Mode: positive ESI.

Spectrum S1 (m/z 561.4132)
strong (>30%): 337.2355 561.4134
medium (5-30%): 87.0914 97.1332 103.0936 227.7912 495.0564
No confident match or formula. Elutes at 487 s.

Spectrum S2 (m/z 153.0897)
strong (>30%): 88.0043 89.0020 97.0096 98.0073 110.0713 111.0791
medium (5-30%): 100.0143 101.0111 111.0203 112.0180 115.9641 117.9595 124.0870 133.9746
Unassigned. Elutes at 483 s.

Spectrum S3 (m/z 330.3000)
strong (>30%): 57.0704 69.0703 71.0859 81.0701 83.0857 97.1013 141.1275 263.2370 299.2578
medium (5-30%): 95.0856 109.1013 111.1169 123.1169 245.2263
Composition C19H40NO3+; not identified further. Likely class: Fatty Acyls. Estimated probability 1.00. Elutes at 480 s.
Peak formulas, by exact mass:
  299.2578 C18H35O3+ (CH5N lost)
  263.2370 C18H31O+ (CH9NO2 lost)
  245.2263 C18H29+ (CH11NO3 lost)
  141.1275 C9H17O+
  123.1169 C9H15+
  111.1169 C8H15+
  109.1013 C8H13+
  97.1013 C7H13+
  95.0856 C7H11+
  83.0857 C6H11+
  81.0701 C6H9+
  71.0859 C5H11+
  69.0703 C5H9+
  57.0704 C4H9+

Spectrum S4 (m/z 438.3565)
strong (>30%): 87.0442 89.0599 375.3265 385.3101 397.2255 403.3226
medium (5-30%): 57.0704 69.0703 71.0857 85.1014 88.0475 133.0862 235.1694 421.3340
C26H48NO4+; most likely C26H44O4 as [M+NH4]+. No structure assigned. Estimated probability 0.95. Elutes at 478 s.
Peak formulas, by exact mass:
  403.3226 C26H43O3+ (H2O + NH3 lost)
  385.3101 C26H41O2+ (2 H2O + NH3 lost)
  375.3265 C25H43O2+ (CH5NO2 lost)
  235.1694 C15H23O2+
  87.0442 C4H7O2+
  85.1014 C6H13+
  71.0857 C5H11+
  69.0703 C5H9+
  57.0704 C4H9+

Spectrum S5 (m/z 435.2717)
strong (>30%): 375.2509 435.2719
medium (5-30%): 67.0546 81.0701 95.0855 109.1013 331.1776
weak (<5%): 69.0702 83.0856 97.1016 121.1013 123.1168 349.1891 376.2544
C23H40NaO6+; most likely C23H40O6 as [M+Na]+. No structure assigned. Estimated probability 0.96. Elutes at 486 s.
Structure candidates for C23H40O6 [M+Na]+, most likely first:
  0.28 2,4-diacetyloxyheptadec-16-enyl acetate, C=CCCCCCCCCCCCC(CC(COC(C)=O)OC(C)=O)OC(C)=O
  0.72 not listed
Peak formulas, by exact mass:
  435.2719 precursor
  375.2509 C21H36NaO4+ (C2H4O2 lost)
  123.1168 C9H15+
  121.1013 C9H13+
  109.1013 C8H13+
  97.1016 C7H13+
  95.0855 C7H11+
  83.0856 C6H11+
  81.0701 C6H9+
  69.0702 C5H9+
  67.0546 C5H7+

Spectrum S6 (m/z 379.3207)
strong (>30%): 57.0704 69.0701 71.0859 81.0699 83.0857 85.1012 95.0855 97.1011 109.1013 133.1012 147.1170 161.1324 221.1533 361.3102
Composition C24H43O3+; not identified further. Estimated probability 0.95. Elutes at 486 s.
Structure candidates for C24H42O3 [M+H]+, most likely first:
  0.25 3-[(E)-icos-3-enyl]oxolane-2,5-dione, CCCCCCCCCCCCCCCCC=CCCC1CC(=O)OC1=O
  0.03 2-[(Z,2S)-2-hydroxynonadec-10-enyl]-2,3-dihydropyran-6-one, CCCCCCCCC=CCCCCCCCC(O)CC1CC=CC(=O)O1
  0.03 3-(18-methylnonadec-1-enyl)oxolane-2,5-dione, CC(C)CCCCCCCCCCCCCCCC=CC1CC(=O)OC1=O
  0.03 CCCCC(C)CC(C)C=CC1C(C)CC(O)C1CCCCC=CC(=O)O
  0.66 not listed
Peak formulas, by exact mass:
  361.3102 C24H41O2+ (H2O lost)
  221.1533 C14H21O2+
  161.1324 C12H17+
  147.1170 C11H15+
  133.1012 C10H13+
  109.1013 C8H13+
  97.1011 C7H13+
  95.0855 C7H11+
  85.1012 C6H13+
  83.0857 C6H11+
  81.0699 C6H9+
  71.0859 C5H11+
  69.0701 C5H9+
  57.0704 C4H9+

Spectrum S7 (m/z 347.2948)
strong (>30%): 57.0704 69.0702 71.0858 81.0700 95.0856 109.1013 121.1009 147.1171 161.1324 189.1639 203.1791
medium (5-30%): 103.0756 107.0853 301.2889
Composition C23H39O2+; not identified further. Estimated probability 0.99. Elutes at 476 s.
Peak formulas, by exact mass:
  301.2889 C22H37+ (CH2O2 lost)
  203.1791 C15H23+
  189.1639 C14H21+
  161.1324 C12H17+
  147.1171 C11H15+
  121.1009 C9H13+
  109.1013 C8H13+
  107.0853 C8H11+
  103.0756 C5H11O2+
  95.0856 C7H11+
  81.0700 C6H9+
  71.0858 C5H11+
  69.0702 C5H9+
  57.0704 C4H9+

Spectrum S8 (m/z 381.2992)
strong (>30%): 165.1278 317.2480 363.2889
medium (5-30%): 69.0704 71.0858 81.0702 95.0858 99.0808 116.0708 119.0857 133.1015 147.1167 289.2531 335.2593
Composition C23H41O4+; not identified further. Estimated probability 0.93. Elutes at 472 s.
Peak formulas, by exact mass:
  363.2889 C23H39O3+ (H2O lost)
  335.2593 C21H35O3+ (C2H6O lost)
  317.2480 C21H33O2+ (C2H8O2 lost)
  289.2531 C20H33O+ (C3H8O3 lost)
  165.1278 C11H17O+
  147.1167 C11H15+
  133.1015 C10H13+
  119.0857 C9H11+
  99.0808 C6H11O+
  95.0858 C7H11+
  81.0702 C6H9+
  71.0858 C5H11+
  69.0704 C5H9+

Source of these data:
Organism: Homo sapiens
Acquired on: Q Exactive
Sample: dose: 20 mg feces; material: feces; method: C18 RP-UHPLC Q Exactive positive
Project: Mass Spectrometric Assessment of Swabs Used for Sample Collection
Keywords: Swab, metabolomics, GNPS, feces
Accession: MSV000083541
